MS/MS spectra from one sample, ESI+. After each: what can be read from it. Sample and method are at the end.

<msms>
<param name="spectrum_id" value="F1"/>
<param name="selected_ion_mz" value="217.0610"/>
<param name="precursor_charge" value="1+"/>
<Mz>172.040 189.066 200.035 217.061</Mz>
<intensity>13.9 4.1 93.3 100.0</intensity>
<ann>"C10H6NO2+ (CH3NO lost)" "C10H9N2O2+ (CO lost)" "C11H6NO3+ (NH3 lost)" "C11H9N2O3+ precursor"</ann>
</msms>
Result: The ion is C11H9N2O3+. Estimated probability 1.00. RT = 197 s

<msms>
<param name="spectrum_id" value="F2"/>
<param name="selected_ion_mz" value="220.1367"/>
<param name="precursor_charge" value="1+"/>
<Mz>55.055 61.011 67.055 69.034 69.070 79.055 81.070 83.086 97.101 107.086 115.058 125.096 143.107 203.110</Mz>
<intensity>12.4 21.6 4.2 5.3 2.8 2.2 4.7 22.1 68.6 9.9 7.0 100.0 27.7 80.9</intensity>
<ann>"C4H7+" "C2H5S+" "C5H7+" "C4H5O+" "" "" "C6H9+" "C6H11+" "C7H13+" "C8H11+" "C6H11S+" "C8H13O+ (C2H9NOS lost)" "C8H15O2+ (C2H7NS lost)" "C10H19O2S+ (NH3 lost)"</ann>
</msms>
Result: The ion is C10H22NO2S+. Likely class: Lactones. Estimated probability 0.96. RT = 197 s

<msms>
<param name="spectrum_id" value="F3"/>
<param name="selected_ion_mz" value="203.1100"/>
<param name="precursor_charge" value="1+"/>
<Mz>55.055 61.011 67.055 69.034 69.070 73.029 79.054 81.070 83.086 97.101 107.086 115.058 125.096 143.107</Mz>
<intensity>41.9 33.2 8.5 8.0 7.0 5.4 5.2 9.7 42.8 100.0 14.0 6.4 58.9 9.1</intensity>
<ann>"C4H7+" "C2H5S+" "C5H7+" "C4H5O+" "C5H9+" "C3H5O2+" "C6H7+" "C6H9+" "C6H11+" "C7H13+" "C8H11+ (C2H8O2S lost)" "C6H11S+ (C4H8O2 lost)" "C8H13O+ (C2H6OS lost)" "C8H15O2+ (C2H4S lost)"</ann>
</msms>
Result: The ion is C10H19O2S+. Estimated probability 0.98. RT = 197 s

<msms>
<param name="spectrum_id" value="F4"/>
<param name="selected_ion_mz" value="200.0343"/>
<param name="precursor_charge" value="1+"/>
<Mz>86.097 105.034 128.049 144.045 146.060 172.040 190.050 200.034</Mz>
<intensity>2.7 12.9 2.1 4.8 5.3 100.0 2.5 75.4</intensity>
<ann>"" "" "" "C9H6NO+ (C2O2 lost)" "" "C10H6NO2+ (CO lost)" "" "C11H6NO3+ precursor"</ann>
</msms>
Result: The ion is C11H6NO3+. Estimated probability 0.99. RT = 199 s

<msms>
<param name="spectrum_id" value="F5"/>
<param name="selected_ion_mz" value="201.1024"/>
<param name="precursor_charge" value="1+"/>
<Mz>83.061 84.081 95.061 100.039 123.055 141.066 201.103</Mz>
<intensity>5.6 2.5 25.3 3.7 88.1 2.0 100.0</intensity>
<ann>"C4H7N2+" "" "C5H7N2+" "" "C6H7N2O+ (C6H6 lost)" "" "C12H13N2O+ precursor"</ann>
</msms>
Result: Ion C12H13N2O+, likely [M+H]+ of C12H12N2O; structure open. Estimated probability 0.97. RT = 200 s.
Chance of each structure for C12H12N2O [M+H]+: 19% 3-benzyl-5-methyl-1H-pyrazin-2-one, Cc1c[nH]c(=O)c(Cc2ccccc2)n1; 4% Cc1cnc(Cc2ccccc2)c(=O)[nH]1 (in silico); 77% not listed

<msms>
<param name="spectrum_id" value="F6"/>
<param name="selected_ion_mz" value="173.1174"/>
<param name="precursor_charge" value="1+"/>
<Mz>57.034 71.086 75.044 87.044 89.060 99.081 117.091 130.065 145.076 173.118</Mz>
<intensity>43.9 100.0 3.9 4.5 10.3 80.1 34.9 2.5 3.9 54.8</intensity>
<ann>"C3H5O+" "C5H11+" "" "C4H7O2+ (C5H10O lost)" "C4H9O2+ (C5H8O lost)" "C6H11O+ (C3H6O2 lost)" "C6H13O2+ (C3H4O lost)" "" "" "C9H17O3+ precursor"</ann>
</msms>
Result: The ion is C9H17O3+. Estimated probability 1.00. RT = 201 s

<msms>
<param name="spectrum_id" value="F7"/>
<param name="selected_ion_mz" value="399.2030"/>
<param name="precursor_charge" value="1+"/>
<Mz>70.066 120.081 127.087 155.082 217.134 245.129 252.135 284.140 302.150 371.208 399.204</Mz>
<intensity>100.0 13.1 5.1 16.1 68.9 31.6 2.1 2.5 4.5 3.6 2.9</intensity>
<ann>"C4H8N+" "C8H10N+" "C6H11N2O+" "C7H11N2O2+" "C13H17N2O+" "C14H17N2O2+" "" "" "C16H20N3O3+ (C5H7NO lost)" "" "C21H27N4O4+ precursor"</ann>
</msms>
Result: Ion C21H27N4O4+, likely [M+H]+ of C21H26N4O4; structure open. Estimated probability 0.99. RT = 201 s

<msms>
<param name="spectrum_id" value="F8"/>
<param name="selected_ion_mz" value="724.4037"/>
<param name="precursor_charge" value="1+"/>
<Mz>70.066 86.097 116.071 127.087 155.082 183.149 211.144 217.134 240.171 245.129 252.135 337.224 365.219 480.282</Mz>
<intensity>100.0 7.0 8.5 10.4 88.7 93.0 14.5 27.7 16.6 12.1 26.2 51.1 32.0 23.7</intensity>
<ann>"C4H8N+" "C5H12N+" "C5H10NO2+" "C6H11N2O+" "C7H11N2O2+" "C10H19N2O+" "C11H19N2O2+" "C13H17N2O+" "C12H22N3O2+" "C14H17N2O2+" "C12H18N3O3+" "C17H29N4O3+" "C18H29N4O4+" "C23H38N5O6+"</ann>
</msms>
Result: Ion C37H54N7O8+, likely [M+H]+ of C37H53N7O8; structure open. Likely class: Polypeptides. Estimated probability 0.99. RT = 202 s.
Chance of each structure for C37H53N7O8 [M+H]+: 9% CCC(C)C(NC(=O)C1CCCN1C(=O)CNC(=O)C1CCCN1C(=O)C(Cc1ccccc1)NC(=O)C1CCCN1)C(=O)N1CCCC1C(=O)O (in silico); 3% CC(C)CC(NC(=O)C1CCCN1C(=O)CNC(=O)C1CCCN1C(=O)C(Cc1ccccc1)NC(=O)C1CCCN1)C(=O)N1CCCC1C(=O)O (in silico); 88% not listed

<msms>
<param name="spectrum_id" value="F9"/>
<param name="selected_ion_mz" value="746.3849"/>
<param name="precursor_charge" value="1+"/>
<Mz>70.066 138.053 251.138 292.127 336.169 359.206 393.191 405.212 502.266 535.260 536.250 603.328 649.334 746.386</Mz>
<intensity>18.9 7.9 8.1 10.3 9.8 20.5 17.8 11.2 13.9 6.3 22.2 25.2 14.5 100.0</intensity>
<ann>"C4H8N+" "" "C11H20N2NaO3+" "C12H19N3NaO4+" "C18H23N3NaO2+" "" "" "C18H30N4NaO5+" "C25H36N5O6+" "C34H35N2O4+" "" "" "" "C37H53N7NaO8+ precursor"</ann>
</msms>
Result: Ion C37H53N7NaO8+, likely [M+Na]+ of C37H53N7O8; structure open. Likely class: Polypeptides. This ion alone may not settle the call. Estimated probability 0.92. RT = 202 s

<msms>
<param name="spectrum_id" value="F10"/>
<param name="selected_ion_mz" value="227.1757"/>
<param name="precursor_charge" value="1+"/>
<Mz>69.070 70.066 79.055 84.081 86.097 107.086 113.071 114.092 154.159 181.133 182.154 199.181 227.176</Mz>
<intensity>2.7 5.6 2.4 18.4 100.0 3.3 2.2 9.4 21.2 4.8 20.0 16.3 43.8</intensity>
<ann>"" "C4H8N+" "" "C5H10N+" "C5H12N+" "" "" "C6H12NO+" "C10H20N+ (C2H3NO2 lost)" "C10H17N2O+ (C2H6O lost)" "C11H20NO+ (CH3NO lost)" "C11H23N2O+ (CO lost)" "C12H23N2O2+ precursor"</ann>
</msms>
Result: The ion is C12H23N2O2+. Likely class: Carboxylic acids and derivatives. Estimated probability 1.00. RT = 209 s

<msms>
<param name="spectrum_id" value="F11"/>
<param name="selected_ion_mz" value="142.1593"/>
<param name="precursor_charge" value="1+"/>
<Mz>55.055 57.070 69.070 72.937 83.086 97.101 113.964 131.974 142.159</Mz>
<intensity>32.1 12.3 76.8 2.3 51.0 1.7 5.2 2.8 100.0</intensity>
<ann>"C4H7+ (C5H13N lost)" "C4H9+ (C5H11N lost)" "C5H9+ (C4H11N lost)" "" "C6H11+ (C3H9N lost)" "" "" "" "C9H20N+ precursor"</ann>
</msms>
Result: The ion is C9H20N+. Estimated probability 1.00. RT = 211 s

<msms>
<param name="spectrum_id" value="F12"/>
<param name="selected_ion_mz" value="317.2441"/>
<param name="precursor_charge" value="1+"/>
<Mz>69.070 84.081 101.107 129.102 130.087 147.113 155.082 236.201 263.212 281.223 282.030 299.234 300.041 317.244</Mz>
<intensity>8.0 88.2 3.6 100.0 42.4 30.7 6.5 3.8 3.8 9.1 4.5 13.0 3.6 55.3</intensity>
<ann>"C5H9+" "C5H10N+" "" "C6H13N2O+" "C6H12NO2+" "C6H15N2O2+" "C7H11N2O2+" "" "" "C16H29N2O2+ (2 H2O lost)" "" "C16H31N2O3+ (H2O lost)" "" "C16H33N2O4+ precursor"</ann>
</msms>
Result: Ion C16H33N2O4+, likely [M+H]+ of C16H32N2O4; structure open. Likely class: Carboxylic acids and derivatives. Estimated probability 0.99. RT = 212 s.
Chance of each structure for C16H32N2O4 [M+H]+: 7% 3-hydroxydecanoyl lysine, CCCCCCCC(O)CC(=O)NC(CCCCN)C(=O)O (in silico); 7% 3-hydroxyundecanoyl ornithine, CCCCCCCCC(O)CC(=O)NC(CCCN)C(=O)O; 86% not listed

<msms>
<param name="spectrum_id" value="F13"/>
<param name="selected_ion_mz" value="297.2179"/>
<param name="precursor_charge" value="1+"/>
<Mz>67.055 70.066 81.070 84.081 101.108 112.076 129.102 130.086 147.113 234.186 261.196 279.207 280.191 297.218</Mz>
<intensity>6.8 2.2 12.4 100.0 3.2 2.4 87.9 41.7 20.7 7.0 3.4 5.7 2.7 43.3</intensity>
<ann>"C5H7+" "" "C6H9+" "C5H10N+" "C5H13N2+" "C6H10NO+" "C6H13N2O+" "C6H12NO2+" "C6H15N2O2+" "C15H24NO+ (CH5NO2 lost)" "C16H25N2O+ (2 H2O lost)" "C16H27N2O2+ (H2O lost)" "C16H26NO3+ (NH3 lost)" "C16H29N2O3+ precursor"</ann>
</msms>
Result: Level 3: related to FA 12:1 amide of lysine, with -C2H6 (-30.0470 Da). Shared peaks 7, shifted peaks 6. Ion C16H29N2O3+, neutral C16H28N2O3. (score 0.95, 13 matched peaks). RT = 215 s

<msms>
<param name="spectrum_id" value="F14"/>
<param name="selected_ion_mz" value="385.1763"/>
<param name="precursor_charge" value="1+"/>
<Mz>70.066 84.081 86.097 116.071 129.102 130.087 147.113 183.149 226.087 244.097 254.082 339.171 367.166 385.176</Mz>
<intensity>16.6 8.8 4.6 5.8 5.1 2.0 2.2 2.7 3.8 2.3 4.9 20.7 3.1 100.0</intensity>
<ann>"C4H8N+" "C5H10N+" "C5H12N+" "C5H10NO2+" "C6H13N2O+" "C6H12NO2+" "C6H15N2O2+" "C10H19N2O+" "C14H12NO2+" "C14H14NO3+" "C15H12NO3+" "C20H23N2O3+ (CH2O2 lost)" "C21H23N2O4+ (H2O lost)" "C21H25N2O5+ precursor"</ann>
</msms>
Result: Best ion formula, uncertain: C21H25N2O5+. Estimated probability 0.80. RT = 216 s

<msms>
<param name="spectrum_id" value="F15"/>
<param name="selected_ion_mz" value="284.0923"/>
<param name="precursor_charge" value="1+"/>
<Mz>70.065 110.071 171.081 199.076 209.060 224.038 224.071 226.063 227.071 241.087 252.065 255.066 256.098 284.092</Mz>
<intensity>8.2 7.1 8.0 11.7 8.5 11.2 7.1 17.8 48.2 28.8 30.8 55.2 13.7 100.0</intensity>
<ann>"C4H8N+" "" "C12H11O+" "C13H11O2+ (C3H3NO2 lost)" "C14H9O2+ (C2H5NO2 lost)" "" "C14H10NO2+ (C2H4O2 lost)" "C14H10O3+•" "C14H11O3+ (C2H3NO lost)" "C15H13O3+ (HNCO lost)" "C15H10NO3+ (CH4O lost)" "C15H11O4+ (CH3N lost)" "C15H14NO3+ (CO lost)" "C16H14NO4+ precursor"</ann>
</msms>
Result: The ion is C16H14NO4+. Estimated probability 0.99. RT = 218 s

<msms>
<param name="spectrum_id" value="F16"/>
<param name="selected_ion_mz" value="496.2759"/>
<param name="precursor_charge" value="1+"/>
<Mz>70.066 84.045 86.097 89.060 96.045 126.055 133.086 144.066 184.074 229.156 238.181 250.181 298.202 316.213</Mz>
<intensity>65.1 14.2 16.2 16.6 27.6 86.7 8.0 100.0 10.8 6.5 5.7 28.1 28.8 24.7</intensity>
<ann>"C4H8N+" "C4H6NO+" "C5H12N+" "C4H9O2+" "C5H6NO+" "C6H8NO2+" "C6H13O3+" "C6H10NO3+" "C9H12O4+•" "" "C14H24NO2+" "C15H24NO2+" "C16H28NO4+" "C16H30NO5+"</ann>
</msms>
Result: Ion C22H42NO11+, likely [M+H]+ of C22H41NO11; structure open. Likely class: Organooxygen compounds. Estimated probability 0.96. RT = 222 s

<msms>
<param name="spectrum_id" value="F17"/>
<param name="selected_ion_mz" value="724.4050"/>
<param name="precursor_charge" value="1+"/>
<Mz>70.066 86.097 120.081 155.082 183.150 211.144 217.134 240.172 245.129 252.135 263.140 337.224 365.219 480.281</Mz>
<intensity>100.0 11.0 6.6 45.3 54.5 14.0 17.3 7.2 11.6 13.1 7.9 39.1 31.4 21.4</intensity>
<ann>"C4H8N+" "C5H12N+" "C8H10N+" "C7H11N2O2+" "C10H19N2O+" "C11H19N2O2+" "C13H17N2O+" "C12H22N3O2+" "C14H17N2O2+" "C12H18N3O3+" "C14H19N2O3+" "C17H29N4O3+" "C18H29N4O4+" "C23H38N5O6+"</ann>
</msms>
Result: Ion C37H54N7O8+, likely [M+H]+ of C37H53N7O8; structure open. Likely class: Polypeptides. Estimated probability 0.99. RT = 223 s.
Chance of each structure for C37H53N7O8 [M+H]+: 9% CCC(C)C(NC(=O)C1CCCN1C(=O)CNC(=O)C1CCCN1C(=O)C(Cc1ccccc1)NC(=O)C1CCCN1)C(=O)N1CCCC1C(=O)O (in silico); 3% CC(C)CC(NC(=O)C1CCCN1C(=O)CNC(=O)C1CCCN1C(=O)C(Cc1ccccc1)NC(=O)C1CCCN1)C(=O)N1CCCC1C(=O)O (in silico); 88% not listed

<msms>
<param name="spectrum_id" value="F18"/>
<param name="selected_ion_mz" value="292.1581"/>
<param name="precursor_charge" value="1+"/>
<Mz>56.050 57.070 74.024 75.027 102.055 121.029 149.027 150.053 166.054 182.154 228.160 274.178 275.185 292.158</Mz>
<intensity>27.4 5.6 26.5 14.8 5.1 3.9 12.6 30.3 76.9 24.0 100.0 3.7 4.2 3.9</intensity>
<ann>"C3H6N+" "C4H9+" "C2H4NO2+" "C3H7S+" "C4H8NO2+" "" "C5H9O3S+" "" "C5H12NO3S+" "C11H20NO+" "C12H22NO3+ (CH4OS lost)" "" "" "C13H26NO4S+ precursor"</ann>
</msms>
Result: Ion C13H26NO4S+, likely [M+H]+ of C13H25NO4S; structure open. Likely class: Carboxylic acids and derivatives. Estimated probability 0.98. RT = 227 s.
Chance of each structure for C13H25NO4S [M+H]+: 22% CCCCCCCC(=O)NC(CCS(C)=O)C(=O)O (in silico); 78% not listed

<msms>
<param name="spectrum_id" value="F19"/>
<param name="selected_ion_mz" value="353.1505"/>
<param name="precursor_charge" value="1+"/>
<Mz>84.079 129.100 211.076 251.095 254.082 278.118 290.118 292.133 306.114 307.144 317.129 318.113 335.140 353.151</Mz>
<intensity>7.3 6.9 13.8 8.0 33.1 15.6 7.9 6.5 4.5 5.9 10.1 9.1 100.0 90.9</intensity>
<ann>"" "" "C14H11O2+" "" "C15H12NO3+ (C5H9NO lost)" "C18H16NO2+ (C2H5NO2 lost)" "C19H16NO2+ (CH5NO2 lost)" "C19H18NO2+ (CH3NO2 lost)" "" "C19H19N2O2+ (CH2O2 lost)" "C20H17N2O2+ (2 H2O lost)" "C20H16NO3+ (H2O + NH3 lost)" "C20H19N2O3+ (H2O lost)" "C20H21N2O4+ precursor"</ann>
</msms>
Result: The ion is C20H21N2O4+. Estimated probability 1.00. RT = 229 s

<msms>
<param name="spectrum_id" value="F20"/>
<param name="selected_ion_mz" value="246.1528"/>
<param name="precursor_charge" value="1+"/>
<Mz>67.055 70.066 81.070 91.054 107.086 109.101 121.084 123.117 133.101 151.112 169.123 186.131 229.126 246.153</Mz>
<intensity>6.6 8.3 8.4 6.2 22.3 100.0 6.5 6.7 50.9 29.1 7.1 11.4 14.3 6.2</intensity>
<ann>"C5H7+" "C4H8N+" "C6H9+" "C7H7+" "C8H11+" "C8H13+" "" "C9H15+" "C10H13+" "C10H15O+ (C2H9NOS lost)" "C10H17O2+ (C2H7NS lost)" "C10H20NS+ (C2H4O2 lost)" "C12H21O2S+ (NH3 lost)" "C12H24NO2S+ precursor"</ann>
</msms>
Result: The ion is C12H24NO2S+. Estimated probability 0.97. RT = 231 s

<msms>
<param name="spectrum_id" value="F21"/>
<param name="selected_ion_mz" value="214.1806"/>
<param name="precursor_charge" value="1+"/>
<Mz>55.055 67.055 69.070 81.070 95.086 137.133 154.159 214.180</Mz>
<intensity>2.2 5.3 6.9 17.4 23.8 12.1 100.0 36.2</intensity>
<ann>"" "C5H7+" "C5H9+" "C6H9+" "C7H11+" "C10H17+ (C2H7NO2 lost)" "C10H20N+ (C2H4O2 lost)" "C12H24NO2+ precursor"</ann>
</msms>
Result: Ion C12H24NO2+, likely [M+H]+ of C12H23NO2; structure open. Estimated probability 0.72. RT = 231 s.
Chance of each structure for C12H23NO2 [M+H]+: 32% 3-aminododec-6-enoic acid, CCCCCC=CCCC(N)CC(=O)O; 68% not listed

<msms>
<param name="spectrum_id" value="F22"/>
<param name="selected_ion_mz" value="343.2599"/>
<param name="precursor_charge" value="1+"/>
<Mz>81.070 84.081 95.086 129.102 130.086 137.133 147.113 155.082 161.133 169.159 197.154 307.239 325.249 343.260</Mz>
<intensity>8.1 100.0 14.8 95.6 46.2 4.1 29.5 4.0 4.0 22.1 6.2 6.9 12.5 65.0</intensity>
<ann>"C6H9+" "C5H10N+" "C7H11+" "C6H13N2O+" "C6H12NO2+" "" "C6H15N2O2+" "C7H11N2O2+" "C12H17+" "" "C12H21O2+" "C18H31N2O2+ (2 H2O lost)" "C18H33N2O3+ (H2O lost)" "C18H35N2O4+ precursor"</ann>
</msms>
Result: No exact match. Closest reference: FA 12:2 amide of lysine ([M+H]+ 325.2486), shifted by +18.0106 (+H2O). (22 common, 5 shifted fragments) That gives C18H35N2O4+. Suggests water added: a hydrated form, or a less dehydrated ion of the same compound. RT = 236 s

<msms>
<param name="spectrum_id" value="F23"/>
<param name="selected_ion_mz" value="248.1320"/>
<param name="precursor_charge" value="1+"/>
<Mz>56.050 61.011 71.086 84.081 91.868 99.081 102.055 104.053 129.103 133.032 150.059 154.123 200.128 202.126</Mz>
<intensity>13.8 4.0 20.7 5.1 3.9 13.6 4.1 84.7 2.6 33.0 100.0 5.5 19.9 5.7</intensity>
<ann>"C3H6N+" "C2H5S+" "C5H11+ (*CCCCC)" "C5H10N+" "" "C6H11O+ (*C(=O)CCCCC)" "C4H8NO2+" "C4H10NS+" "" "C5H9O2S+ (*C(CCSC)C(=O)O)" "C5H12NO2S+ (*NC(CCSC)C(=O)O)" "C9H16NO+ (C2H6O2S lost)" "C10H18NO3+ (CH4S lost)" "C10H20NOS+ (CH2O2 lost)"</ann>
</msms>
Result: Level 2: Met-C6:0 | C11H21NO3S | [M+H]+ | CCCCCC(=O)NC(CCSC)C(=O)O. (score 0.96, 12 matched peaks). RT = 236 s

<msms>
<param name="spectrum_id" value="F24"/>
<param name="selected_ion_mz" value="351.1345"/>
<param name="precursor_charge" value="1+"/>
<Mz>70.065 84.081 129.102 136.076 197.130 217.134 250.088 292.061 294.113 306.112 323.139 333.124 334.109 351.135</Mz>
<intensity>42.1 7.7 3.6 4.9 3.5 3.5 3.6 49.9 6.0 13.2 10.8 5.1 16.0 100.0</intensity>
<ann>"C4H8N+" "C5H10N+" "" "C8H10NO+" "" "" "" "C17H10NO4+ (C3H9N lost)" "C18H16NO3+ (C2H3NO lost)" "C19H16NO3+ (CH3NO lost)" "C19H19N2O3+ (CO lost)" "C20H17N2O3+ (H2O lost)" "C20H16NO4+ (NH3 lost)" "C20H19N2O4+ precursor"</ann>
</msms>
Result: Best ion formula, uncertain: C20H19N2O4+. Estimated probability 0.79. RT = 237 s

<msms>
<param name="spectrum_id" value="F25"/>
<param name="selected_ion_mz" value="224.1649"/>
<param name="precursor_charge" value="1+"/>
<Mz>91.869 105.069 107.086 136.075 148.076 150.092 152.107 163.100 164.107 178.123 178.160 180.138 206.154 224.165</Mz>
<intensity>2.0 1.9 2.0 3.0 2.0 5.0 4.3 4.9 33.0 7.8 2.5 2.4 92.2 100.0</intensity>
<ann>"" "" "" "" "" "C9H12NO+ (C4H10O lost)" "C9H14NO+ (C4H8O lost)" "" "C10H14NO+ (C3H8O lost)" "C11H16NO+ (C2H6O lost)" "" "" "C13H20NO+ (H2O lost)" "C13H22NO2+ precursor"</ann>
</msms>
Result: Ion C13H22NO2+, likely [M+H]+ of C13H21NO2; structure open. Estimated probability 0.85. RT = 239 s

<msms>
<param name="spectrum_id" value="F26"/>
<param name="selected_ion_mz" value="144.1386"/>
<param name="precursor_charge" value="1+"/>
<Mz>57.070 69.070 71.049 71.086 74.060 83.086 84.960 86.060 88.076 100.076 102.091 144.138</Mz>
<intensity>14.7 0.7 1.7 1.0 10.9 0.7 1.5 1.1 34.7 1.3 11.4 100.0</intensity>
<ann>"C4H9+ (C4H9NO lost)" "" "C4H7O+ (C4H11N lost)" "" "C3H8NO+ (C5H10 lost)" "" "" "" "C4H10NO+ (C4H8 lost)" "" "C5H12NO+ (C3H6 lost)" "C8H18NO+ precursor"</ann>
</msms>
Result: Precursor ion composition C8H18NO+; no structure assigned. RT = 241 s

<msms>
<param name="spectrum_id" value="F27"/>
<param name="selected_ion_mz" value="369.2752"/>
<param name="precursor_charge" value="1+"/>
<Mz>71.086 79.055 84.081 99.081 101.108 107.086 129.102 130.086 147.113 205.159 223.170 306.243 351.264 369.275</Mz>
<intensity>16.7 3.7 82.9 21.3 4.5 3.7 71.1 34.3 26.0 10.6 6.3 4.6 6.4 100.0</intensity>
<ann>"" "C6H7+" "C5H10N+" "C6H11O+" "C5H13N2+" "C8H11+" "C6H13N2O+" "C6H12NO2+" "C6H15N2O2+" "C14H21O+" "C14H23O2+" "C19H32NO2+ (CH5NO2 lost)" "C20H35N2O3+ (H2O lost)" "C20H37N2O4+ precursor"</ann>
</msms>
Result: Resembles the [M+H]+ spectrum of FA 14:3 amide of lysine (m/z 351.2642); the precursor differs by +H2O. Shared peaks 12, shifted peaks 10. Ion formula C20H37N2O4+. Reads as water added: a hydrated form, or a less dehydrated ion of the same compound. The link is tentative. RT = 242 s

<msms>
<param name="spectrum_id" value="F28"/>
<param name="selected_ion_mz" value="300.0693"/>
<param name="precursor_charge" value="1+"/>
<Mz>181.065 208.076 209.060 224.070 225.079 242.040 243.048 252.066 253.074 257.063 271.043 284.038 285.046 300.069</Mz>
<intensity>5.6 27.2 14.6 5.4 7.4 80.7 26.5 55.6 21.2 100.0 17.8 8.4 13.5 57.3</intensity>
<ann>"C13H9O+" "C14H10NO+ (C2H4O2S lost)" "C14H9O2+ (C2H5NOS lost)" "" "" "C14H10O2S+•" "C14H11O2S+ (C2H3NO lost)" "C15H10NO3+ (CH4S lost)" "C15H11NO3+•" "C15H13O2S+ (HNCO lost)" "C15H11O3S+ (CH3N lost)" "C15H10NO3S+ (CH4 lost)" "C15H11NO3S+•" "C16H14NO3S+ precursor"</ann>
</msms>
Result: The ion is C16H14NO3S+. Estimated probability 0.99. RT = 243 s

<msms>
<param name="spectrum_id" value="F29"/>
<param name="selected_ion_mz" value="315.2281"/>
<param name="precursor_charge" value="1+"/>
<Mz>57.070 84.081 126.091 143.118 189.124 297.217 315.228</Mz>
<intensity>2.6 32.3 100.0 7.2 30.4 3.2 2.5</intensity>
<ann>"" "C5H10N+" "C7H12NO+" "C7H15N2O+" "C8H17N2O3+" "" "C16H31N2O4+ precursor"</ann>
</msms>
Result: Ion C16H31N2O4+, likely [M+H]+ of C16H30N2O4; structure open. Likely class: Carboxylic acids and derivatives. Estimated probability 0.99. RT = 244 s.
Chance of each structure for C16H30N2O4 [M+H]+: 20% CCCCCCCC(=O)NC(CCCCNC(C)=O)C(=O)O (in silico); 4% CCCCCCCC(=O)NCCCCC(NC(C)=O)C(=O)O (in silico); 76% not listed

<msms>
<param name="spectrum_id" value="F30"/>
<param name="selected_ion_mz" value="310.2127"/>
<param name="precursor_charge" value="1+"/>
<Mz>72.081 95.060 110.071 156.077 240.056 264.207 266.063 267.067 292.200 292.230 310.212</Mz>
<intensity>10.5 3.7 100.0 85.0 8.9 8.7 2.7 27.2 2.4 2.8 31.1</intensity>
<ann>"" "C5H7N2+" "C5H8N3+" "C6H10N3O2+" "" "C15H26N3O+ (CH2O2 lost)" "" "" "" "" "C16H28N3O3+ precursor"</ann>
</msms>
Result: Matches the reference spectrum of C10:0 N-Acyl Histidine. Formula C16H27N3O3, ion [M+H]+, structure CCCCCCCCCC(=O)NC(Cc1c[nH]cn1)C(=O)O. Ambiguous: His-C10:0 (CCCCCCCCCC(=O)NC(Cc1ncc[nH]1)C(=O)O) fits too. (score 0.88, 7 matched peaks). RT = 245 s

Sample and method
Species named by the depositors: Bacteria
Mass spectrometer: Q Exactive
Strain: JB182
Data set: Cheese culture extracts 20190516
